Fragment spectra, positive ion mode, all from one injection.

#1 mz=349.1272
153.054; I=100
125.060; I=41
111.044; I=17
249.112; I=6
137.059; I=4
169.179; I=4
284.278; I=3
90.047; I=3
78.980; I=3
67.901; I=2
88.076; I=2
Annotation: Likely formula C18H20O7 ([M+H]+, ion C18H21O7+). Confidence 0.84. Observed at 7.7 min.
Peaks:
249.112 C14H17O4+
153.054 C8H9O3+
125.060 C7H9O2+
111.044 C6H7O2+
Structure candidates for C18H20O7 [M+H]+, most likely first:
0.16 COc1cc(C(O)C(CO)Oc2ccc(C=O)cc2OC)ccc1O
0.05 COc1cc(C2Oc3cc(CO)cc(OC)c3OC2CO)ccc1O
0.79 none of these

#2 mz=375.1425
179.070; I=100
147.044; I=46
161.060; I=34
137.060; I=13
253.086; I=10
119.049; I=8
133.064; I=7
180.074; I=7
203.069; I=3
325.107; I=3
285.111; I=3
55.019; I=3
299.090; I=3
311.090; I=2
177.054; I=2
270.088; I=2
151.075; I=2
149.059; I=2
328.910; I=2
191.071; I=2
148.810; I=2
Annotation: Likely formula C20H22O7 ([M+H]+, ion C20H23O7+). Confidence 0.76. Observed at 7.9 min.
Peaks:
253.086 C16H13O3+
179.070 C10H11O3+
161.060 C10H9O2+
147.044 C9H7O2+
137.060 C8H9O2+
133.064 C9H9O+
119.049 C8H7O+
Structure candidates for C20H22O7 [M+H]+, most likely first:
0.21 Erythro-Guaiacylglycerol-beta-coniferyl aldehyde ether, COc1cc(C(O)C(CO)Oc2ccc(C=CC=O)cc2OC)ccc1O
0.12 COc1cc(C(O)C(O)COc2ccc(C=CC=O)cc2OC)ccc1O
0.67 none of these

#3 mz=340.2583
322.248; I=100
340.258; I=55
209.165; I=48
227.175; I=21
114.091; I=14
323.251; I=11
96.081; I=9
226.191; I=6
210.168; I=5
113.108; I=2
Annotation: Ion formula C18H34N3O3+; adduct and structure open. Likely class: Lactams. Confidence 1.00. Observed at 7.2 min.
Peaks:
340.258 precursor
322.248 C18H32N3O2+ (loss of H2O)
227.175 C12H23N2O2+
226.191 C12H24N3O+
209.165 C12H21N2O+
114.091 C6H12NO+
96.081 C6H10N+

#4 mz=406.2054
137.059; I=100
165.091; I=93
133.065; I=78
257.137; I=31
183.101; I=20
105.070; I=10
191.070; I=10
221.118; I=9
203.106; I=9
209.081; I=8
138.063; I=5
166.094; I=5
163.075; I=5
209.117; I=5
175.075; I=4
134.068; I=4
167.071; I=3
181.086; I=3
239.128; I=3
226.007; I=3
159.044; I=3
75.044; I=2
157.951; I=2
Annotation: Likely formula C18H28O9 ([M+NH4]+, ion C18H32NO9+). Confidence 0.98. Observed at 7.1 min.
Peaks:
257.137 C13H21O5+
221.118 C13H17O3+
209.117 C12H17O3+
209.081 C11H13O4+
203.106 C13H15O2+
191.070 C11H11O3+
183.101 C10H15O3+
175.075 C11H11O2+
165.091 C10H13O2+
163.075 C10H11O2+
137.059 C8H9O2+
133.065 C9H9O+
105.070 C8H9+
Structure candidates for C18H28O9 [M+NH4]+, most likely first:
0.48 COc1cc(CCCO)ccc1OC(CO)COC1OCC(O)C(O)C1O
0.52 none of these

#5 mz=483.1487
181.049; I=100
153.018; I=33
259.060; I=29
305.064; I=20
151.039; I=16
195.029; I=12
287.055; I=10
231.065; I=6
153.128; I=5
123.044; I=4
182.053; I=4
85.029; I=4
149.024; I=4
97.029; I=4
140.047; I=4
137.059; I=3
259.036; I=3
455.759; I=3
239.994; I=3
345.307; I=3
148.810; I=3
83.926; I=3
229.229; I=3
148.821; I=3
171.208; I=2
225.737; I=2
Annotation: Likely formula C22H26O12 ([M+H]+, ion C22H27O12+). Likely class: Tannins. Confidence 0.98. Observed at 7.7 min.
Peaks:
305.064 C15H13O7+
287.055 C15H11O6+
259.060 C14H11O5+
231.065 C13H11O4+
195.029 C9H7O5+
181.049 C9H9O4+
153.128 C10H17O+
153.018 C7H5O4+
151.039 C8H7O3+
123.044 C7H7O2+
Structure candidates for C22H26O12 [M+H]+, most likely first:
0.10 4-Hydroxy-2-methoxyphenol 1-O-(6-O-syringoyl)glucoside, COc1cc(O)ccc1OC1OC(COC(=O)c2cc(OC)c(O)c(OC)c2)C(O)C(O)C1O
0.07 COc1cc(OC2OC(COC(=O)c3cc(OC)c(O)c(OC)c3)C(O)C(O)C2O)ccc1O
0.83 none of these

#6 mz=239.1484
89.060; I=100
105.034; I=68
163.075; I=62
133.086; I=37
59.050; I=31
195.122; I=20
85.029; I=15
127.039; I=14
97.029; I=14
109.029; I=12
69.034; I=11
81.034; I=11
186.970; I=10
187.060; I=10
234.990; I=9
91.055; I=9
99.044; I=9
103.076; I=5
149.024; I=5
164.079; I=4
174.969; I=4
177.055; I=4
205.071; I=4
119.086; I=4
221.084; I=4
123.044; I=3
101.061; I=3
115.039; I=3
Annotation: Likely formula C10H22O6 ([M+H]+, ion C10H23O6+). Confidence 0.95. Observed at 1.6 min.
Peaks:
195.122 C8H19O5+ (loss of C2H4O)
133.086 C6H13O3+
127.039 C6H7O3+
109.029 C6H5O2+
105.034 C7H5O+
103.076 C5H11O2+
99.044 C5H7O2+
97.029 C5H5O2+
91.055 C7H7+
89.060 C4H9O2+
85.029 C4H5O2+
81.034 C5H5O+
69.034 C4H5O+
59.050 C3H7O+
Structure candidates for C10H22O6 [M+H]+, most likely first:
0.20 pentaethylene glycol, OCCOCCOCCOCCOCCO
0.80 none of these

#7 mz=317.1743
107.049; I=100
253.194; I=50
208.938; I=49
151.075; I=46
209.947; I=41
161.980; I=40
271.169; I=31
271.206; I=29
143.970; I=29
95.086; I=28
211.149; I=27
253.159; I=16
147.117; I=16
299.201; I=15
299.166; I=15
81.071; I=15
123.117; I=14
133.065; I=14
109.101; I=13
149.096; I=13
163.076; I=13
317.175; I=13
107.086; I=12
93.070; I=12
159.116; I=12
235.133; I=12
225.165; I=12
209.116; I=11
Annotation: Ion formula C19H25O4+; adduct and structure open. Confidence 0.98. Observed at 8.2 min.
Peaks:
317.175 precursor
271.169 C18H23O2+ (loss of CH2O2)
253.159 C18H21O+ (loss of CH2O2 + H2O)
235.133 C14H19O3+ (loss of C5H6O)
211.149 C16H19+
209.116 C12H17O3+
163.076 C10H11O2+
159.116 C12H15+
151.075 C9H11O2+
149.096 C10H13O+
147.117 C11H15+
133.065 C9H9O+
123.117 C9H15+
109.101 C8H13+
107.086 C8H11+
107.049 C7H7O+
95.086 C7H11+
93.070 C7H9+
81.071 C6H9+

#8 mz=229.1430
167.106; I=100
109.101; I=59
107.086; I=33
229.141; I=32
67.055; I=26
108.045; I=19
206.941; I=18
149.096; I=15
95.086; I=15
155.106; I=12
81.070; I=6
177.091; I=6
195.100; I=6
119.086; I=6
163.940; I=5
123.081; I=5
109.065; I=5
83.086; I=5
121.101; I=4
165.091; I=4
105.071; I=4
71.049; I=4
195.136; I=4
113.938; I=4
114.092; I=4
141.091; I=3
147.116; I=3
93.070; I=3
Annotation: Likely formula C12H20O4 ([M+H]+, ion C12H21O4+). Confidence 0.97. Observed at 7.9 min.
Peaks:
229.141 precursor
177.091 C11H13O2+ (loss of CH8O2)
167.106 C10H15O2+ (loss of C2H6O2)
165.091 C10H13O2+ (loss of C2H8O2)
155.106 C9H15O2+ (loss of C3H6O2)
149.096 C10H13O+ (loss of C2H8O3)
123.081 C8H11O+
121.101 C9H13+
119.086 C9H11+
109.101 C8H13+
109.065 C7H9O+
107.086 C8H11+
95.086 C7H11+
83.086 C6H11+
81.070 C6H9+
67.055 C5H7+

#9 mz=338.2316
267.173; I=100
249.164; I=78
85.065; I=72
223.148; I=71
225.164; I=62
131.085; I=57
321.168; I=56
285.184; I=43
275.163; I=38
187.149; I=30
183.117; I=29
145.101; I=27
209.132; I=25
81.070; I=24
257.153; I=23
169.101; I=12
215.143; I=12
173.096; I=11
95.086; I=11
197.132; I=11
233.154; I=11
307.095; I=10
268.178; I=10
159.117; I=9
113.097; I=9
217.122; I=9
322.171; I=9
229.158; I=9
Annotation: Likely formula C19H28O4 ([M+NH4]+, ion C19H32NO4+). Confidence 0.93. Observed at 8.3 min.
Peaks:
285.184 C19H25O2+ (loss of 2 H2O + NH3)
275.163 C17H23O3+ (loss of C2H9NO)
267.173 C19H23O+ (loss of H9NO3)
257.153 C17H21O2+ (loss of C2H11NO2)
249.164 C19H21+ (loss of H11NO4)
233.154 C15H21O2+
229.158 C16H21O+
225.164 C17H21+
223.148 C17H19+
209.132 C16H17+
187.149 C14H19+
183.117 C14H15+
173.096 C12H13O+
169.101 C13H13+
159.117 C12H15+
145.101 C11H13+
131.085 C10H11+
113.097 C7H13O+
95.086 C7H11+
85.065 C5H9O+
81.070 C6H9+
Structure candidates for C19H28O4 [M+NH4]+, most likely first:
0.08 Monacolin J, CC1C=C2C=CC(C)C(CCC3CC(O)CC(=O)O3)C2C(O)C1
0.07 CC12CCC(O)CC1=CC(O)C1C2CCC2(C)C(=O)CC(O)C12
0.06 CC12CC(O)C3C(C(O)C=C4CC(O)CCC43C)C1CCC2=O
0.79 none of these

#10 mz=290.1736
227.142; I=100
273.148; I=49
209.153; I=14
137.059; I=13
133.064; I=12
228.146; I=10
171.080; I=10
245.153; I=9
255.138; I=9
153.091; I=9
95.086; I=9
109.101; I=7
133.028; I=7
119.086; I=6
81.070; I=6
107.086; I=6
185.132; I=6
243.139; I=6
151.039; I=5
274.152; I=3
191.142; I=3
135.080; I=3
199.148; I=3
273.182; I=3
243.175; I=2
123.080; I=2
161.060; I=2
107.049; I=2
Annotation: Best ion formula, uncertain: C17H24NO3+. Confidence 0.81. Observed at 8.3 min.
Peaks:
273.148 C17H21O3+ (loss of NH3)
255.138 C17H19O2+ (loss of H2O + NH3)
245.153 C16H21O2+ (loss of CH3NO)
243.139 C16H19O2+ (loss of CH5NO)
227.142 C16H19O+ (loss of CH5NO2)
209.153 C13H21O2+ (loss of C4H3NO)
185.132 C14H17+
171.080 C12H11O+
153.091 C9H13O2+
151.039 C8H7O3+
137.059 C8H9O2+
133.064 C9H9O+
133.028 C8H5O2+
119.086 C9H11+
109.101 C8H13+
107.086 C8H11+
95.086 C7H11+
81.070 C6H9+

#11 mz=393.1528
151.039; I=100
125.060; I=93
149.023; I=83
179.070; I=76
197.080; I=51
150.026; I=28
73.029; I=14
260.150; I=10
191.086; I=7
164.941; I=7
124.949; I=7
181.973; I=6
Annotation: Ion formula C20H25O8+; adduct and structure open. Likely class: Organooxygen compounds. Confidence 1.00. Observed at 7.4 min.
Peaks:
197.080 C10H13O4+
191.086 C15H11+
179.070 C10H11O3+
151.039 C8H7O3+
149.023 C8H5O3+
125.060 C7H9O2+
73.029 C3H5O2+

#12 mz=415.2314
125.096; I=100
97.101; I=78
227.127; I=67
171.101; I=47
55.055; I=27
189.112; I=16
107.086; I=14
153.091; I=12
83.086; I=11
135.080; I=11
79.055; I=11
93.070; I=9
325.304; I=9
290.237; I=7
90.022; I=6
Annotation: Ion formula C21H35O8+; adduct and structure open. Confidence 0.96. Observed at 8.5 min.
Peaks:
227.127 C12H19O4+
189.112 C9H17O4+
171.101 C9H15O3+
153.091 C9H13O2+
135.080 C9H11O+
125.096 C8H13O+
107.086 C8H11+
97.101 C7H13+
93.070 C7H9+
83.086 C6H11+
79.055 C6H7+
55.055 C4H7+

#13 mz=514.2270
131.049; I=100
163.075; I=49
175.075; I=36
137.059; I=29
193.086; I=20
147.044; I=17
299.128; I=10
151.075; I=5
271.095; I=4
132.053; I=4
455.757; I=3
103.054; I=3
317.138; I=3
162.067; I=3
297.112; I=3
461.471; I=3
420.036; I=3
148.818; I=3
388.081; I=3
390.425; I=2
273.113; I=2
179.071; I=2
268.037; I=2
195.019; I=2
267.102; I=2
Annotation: Likely formula C24H32O11 ([M+NH4]+, ion C24H36NO11+). Likely class: Lignan glycosides. Confidence 0.96. Observed at 7.3 min.
Peaks:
271.095 C16H15O4+
193.086 C11H13O3+
175.075 C11H11O2+
163.075 C10H11O2+
151.075 C9H11O2+
147.044 C9H7O2+
137.059 C8H9O2+
131.049 C9H7O+

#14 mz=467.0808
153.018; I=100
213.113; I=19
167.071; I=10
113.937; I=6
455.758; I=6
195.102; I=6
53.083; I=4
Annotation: Ion formula C20H19O13+; adduct and structure open. Likely class: Benzene and substituted derivatives. Confidence 0.92. Observed at 7.1 min.
Peaks:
167.071 C9H11O3+
153.018 C7H5O4+

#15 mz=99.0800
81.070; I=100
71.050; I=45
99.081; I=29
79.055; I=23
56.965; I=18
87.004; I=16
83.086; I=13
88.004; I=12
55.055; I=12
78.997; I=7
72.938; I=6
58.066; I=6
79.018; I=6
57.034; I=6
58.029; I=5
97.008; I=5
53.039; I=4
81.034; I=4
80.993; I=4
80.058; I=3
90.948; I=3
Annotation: Ion formula C6H11O+; adduct and structure open. Confidence 0.92. Observed at 3.1 min.
Peaks:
99.081 precursor
81.070 C6H9+ (loss of H2O)
71.050 C4H7O+ (loss of C2H4)
57.034 C3H5O+ (loss of C3H6)
55.055 C4H7+ (loss of C2H4O)
53.039 C4H5+ (loss of C2H6O)

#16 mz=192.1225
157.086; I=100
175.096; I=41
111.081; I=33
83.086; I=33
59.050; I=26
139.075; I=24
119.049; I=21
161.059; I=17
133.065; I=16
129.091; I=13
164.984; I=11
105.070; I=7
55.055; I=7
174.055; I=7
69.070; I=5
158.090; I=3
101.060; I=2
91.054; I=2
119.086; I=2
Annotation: Likely formula C8H14O4 ([M+NH4]+, ion C8H18NO4+). Confidence 0.99. Observed at 7.7 min.
Peaks:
175.096 C8H15O4+ (loss of NH3)
157.086 C8H13O3+ (loss of H2O + NH3)
139.075 C8H11O2+ (loss of 2 H2O + NH3)
129.091 C7H13O2+ (loss of CH5NO2)
111.081 C7H11O+ (loss of CH7NO3)
83.086 C6H11+
69.070 C5H9+
59.050 C3H7O+
55.055 C4H7+

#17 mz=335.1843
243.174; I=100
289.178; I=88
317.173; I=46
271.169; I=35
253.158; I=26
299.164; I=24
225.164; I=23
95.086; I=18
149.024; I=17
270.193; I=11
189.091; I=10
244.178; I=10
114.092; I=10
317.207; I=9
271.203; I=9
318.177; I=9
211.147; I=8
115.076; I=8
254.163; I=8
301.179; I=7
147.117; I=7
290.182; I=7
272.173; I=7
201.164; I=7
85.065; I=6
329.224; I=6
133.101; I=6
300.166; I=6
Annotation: Ion formula C19H27O5+; adduct and structure open. Confidence 0.99. Observed at 8.5 min.
Peaks:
317.173 C19H25O4+ (loss of H2O)
299.164 C19H23O3+ (loss of 2 H2O)
289.178 C18H25O3+ (loss of CH2O2)
271.169 C18H23O2+ (loss of CH2O2 + H2O)
253.158 C18H21O+ (loss of CH6O4)
243.174 C17H23O+ (loss of C2H4O4)
225.164 C17H21+
211.147 C16H19+
201.164 C15H21+
189.091 C12H13O2+
149.024 C8H5O3+
147.117 C11H15+
133.101 C10H13+
115.076 C6H11O2+
95.086 C7H11+
85.065 C5H9O+

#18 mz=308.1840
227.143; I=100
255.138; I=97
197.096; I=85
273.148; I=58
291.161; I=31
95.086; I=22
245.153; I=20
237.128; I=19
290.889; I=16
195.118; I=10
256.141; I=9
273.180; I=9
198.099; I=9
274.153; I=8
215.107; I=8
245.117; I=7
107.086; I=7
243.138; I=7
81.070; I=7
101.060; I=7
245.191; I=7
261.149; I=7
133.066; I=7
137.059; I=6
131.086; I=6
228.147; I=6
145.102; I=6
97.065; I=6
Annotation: Likely formula C17H22O4 ([M+NH4]+, ion C17H26NO4+). Confidence 0.97. Observed at 8.3 min.
Peaks:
273.148 C17H21O3+ (loss of H2O + NH3)
261.149 C16H21O3+ (loss of CH5NO)
255.138 C17H19O2+ (loss of 2 H2O + NH3)
245.153 C16H21O2+ (loss of CH5NO2)
245.117 C15H17O3+ (loss of C2H9NO)
243.138 C16H19O2+ (loss of CH7NO2)
237.128 C17H17O+ (loss of H9NO3)
227.143 C16H19O+ (loss of CH7NO3)
215.107 C14H15O2+ (loss of C3H11NO2)
197.096 C14H13O+
195.118 C15H15+
145.102 C11H13+
137.059 C8H9O2+
133.066 C9H9O+
131.086 C10H11+
107.086 C8H11+
101.060 C5H9O2+
97.065 C6H9O+
95.086 C7H11+
81.070 C6H9+
Structure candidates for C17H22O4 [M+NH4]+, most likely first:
0.22 Platensic Acid, CC12CC34C=CC(=O)C(C)(CCC(=O)O)C3C(CC1C4)O2
0.17 CC12CC3CC4(C=CC(=O)C(C)(CCC(=O)O)C4C3O1)C2
0.06 13-Hydroxyplatencinic Acid, C=C1CC23C=CC(=O)C(C)(CCC(=O)O)C2CC1CC3O
0.55 none of these

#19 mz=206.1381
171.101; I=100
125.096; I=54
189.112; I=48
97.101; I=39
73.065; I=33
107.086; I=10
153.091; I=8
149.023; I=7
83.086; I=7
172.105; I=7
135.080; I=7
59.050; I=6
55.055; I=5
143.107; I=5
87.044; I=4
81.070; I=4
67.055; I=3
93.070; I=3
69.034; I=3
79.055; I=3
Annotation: Likely formula C9H16O4 ([M+NH4]+, ion C9H20NO4+). Likely class: Fatty Acyls. Confidence 1.00. Observed at 8.0 min.
Peaks:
189.112 C9H17O4+ (loss of NH3)
171.101 C9H15O3+ (loss of H2O + NH3)
153.091 C9H13O2+ (loss of 2 H2O + NH3)
143.107 C8H15O2+ (loss of CH5NO2)
135.080 C9H11O+ (loss of H9NO3)
125.096 C8H13O+ (loss of CH7NO3)
107.086 C8H11+ (loss of CH9NO4)
97.101 C7H13+
87.044 C4H7O2+
83.086 C6H11+
73.065 C4H9O+
59.050 C3H7O+
55.055 C4H7+
Structure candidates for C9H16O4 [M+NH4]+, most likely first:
0.36 Azelaic acid, O=C(O)CCCCCCCC(=O)O
0.64 none of these

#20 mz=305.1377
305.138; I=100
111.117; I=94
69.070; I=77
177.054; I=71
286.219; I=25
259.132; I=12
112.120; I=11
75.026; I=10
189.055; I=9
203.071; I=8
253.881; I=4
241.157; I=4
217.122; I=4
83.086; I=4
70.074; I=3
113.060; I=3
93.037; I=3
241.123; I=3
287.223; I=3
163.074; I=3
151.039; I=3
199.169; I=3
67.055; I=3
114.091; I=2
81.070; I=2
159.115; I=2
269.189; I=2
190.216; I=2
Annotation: Likely formula C17H20O5 ([M+H]+, ion C17H21O5+). Confidence 0.92. Observed at 8.2 min.
Peaks:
305.138 precursor
259.132 C16H19O3+ (loss of CH2O2)
217.122 C14H17O2+ (loss of C3H4O3)
203.071 C12H11O3+
189.055 C11H9O3+
177.054 C10H9O3+
111.117 C8H15+
69.070 C5H9+
Structure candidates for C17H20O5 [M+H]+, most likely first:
0.13 CC1(C(=O)O)CCCC2(C)c3ccc(O)c(O)c3C(=O)CC12 (in silico)
0.87 none of these

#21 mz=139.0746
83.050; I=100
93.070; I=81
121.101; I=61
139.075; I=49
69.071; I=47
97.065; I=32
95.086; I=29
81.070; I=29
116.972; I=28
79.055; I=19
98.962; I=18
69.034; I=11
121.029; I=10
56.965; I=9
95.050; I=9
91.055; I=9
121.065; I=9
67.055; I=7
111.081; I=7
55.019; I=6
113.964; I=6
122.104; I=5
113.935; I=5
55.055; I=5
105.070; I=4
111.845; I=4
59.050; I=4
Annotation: Ion formula C8H11O2+; adduct and structure open. Confidence 1.00. Co-elutes with scan 16, which gives this ion as a fragment: possibly formed in the source. Observed at 7.7 min.
Peaks:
139.075 precursor
121.065 C8H9O+ (loss of H2O)
111.081 C7H11O+ (loss of CO)
97.065 C6H9O+ (loss of C2H2O)
95.086 C7H11+ (loss of CO2)
95.050 C6H7O+ (loss of C2H4O)
93.070 C7H9+ (loss of CH2O2)
91.055 C7H7+ (loss of CH4O2)
83.050 C5H7O+ (loss of C3H4O)
81.070 C6H9+ (loss of C2H2O2)
79.055 C6H7+ (loss of C2H4O2)
69.071 C5H9+ (loss of C3H2O2)
69.034 C4H5O+ (loss of C4H6O)
67.055 C5H7+ (loss of C3H4O2)
55.055 C4H7+ (loss of C4H4O2)
55.019 C3H3O+ (loss of C5H8O)

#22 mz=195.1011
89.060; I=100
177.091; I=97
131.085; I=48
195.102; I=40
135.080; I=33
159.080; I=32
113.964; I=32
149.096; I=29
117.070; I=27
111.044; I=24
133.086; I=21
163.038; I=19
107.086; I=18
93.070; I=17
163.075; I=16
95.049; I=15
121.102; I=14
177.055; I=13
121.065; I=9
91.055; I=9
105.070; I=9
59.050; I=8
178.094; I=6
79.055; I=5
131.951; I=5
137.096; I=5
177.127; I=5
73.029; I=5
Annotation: Ion formula C11H15O3+; adduct and structure open. Confidence 1.00. Observed at 8.1 min.
Peaks:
195.102 precursor
177.091 C11H13O2+ (loss of H2O)
163.075 C10H11O2+ (loss of CH4O)
159.080 C11H11O+ (loss of 2 H2O)
149.096 C10H13O+ (loss of CH2O2)
137.096 C9H13O+ (loss of C2H2O2)
135.080 C9H11O+ (loss of C2H4O2)
131.085 C10H11+ (loss of CH2O2 + H2O)
121.102 C9H13+ (loss of C2H2O3)
121.065 C8H9O+ (loss of C3H6O2)
117.070 C9H9+ (loss of C2H6O3)
111.044 C6H7O2+ (loss of C5H8O)
107.086 C8H11+ (loss of C3H4O3)
105.070 C8H9+ (loss of C3H6O3)
95.049 C6H7O+
93.070 C7H9+
91.055 C7H7+
79.055 C6H7+
73.029 C3H5O2+
59.050 C3H7O+

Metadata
The study covers: Bacteria, Fungi
Mass spectrometer: Q Exactive Plus
Preparation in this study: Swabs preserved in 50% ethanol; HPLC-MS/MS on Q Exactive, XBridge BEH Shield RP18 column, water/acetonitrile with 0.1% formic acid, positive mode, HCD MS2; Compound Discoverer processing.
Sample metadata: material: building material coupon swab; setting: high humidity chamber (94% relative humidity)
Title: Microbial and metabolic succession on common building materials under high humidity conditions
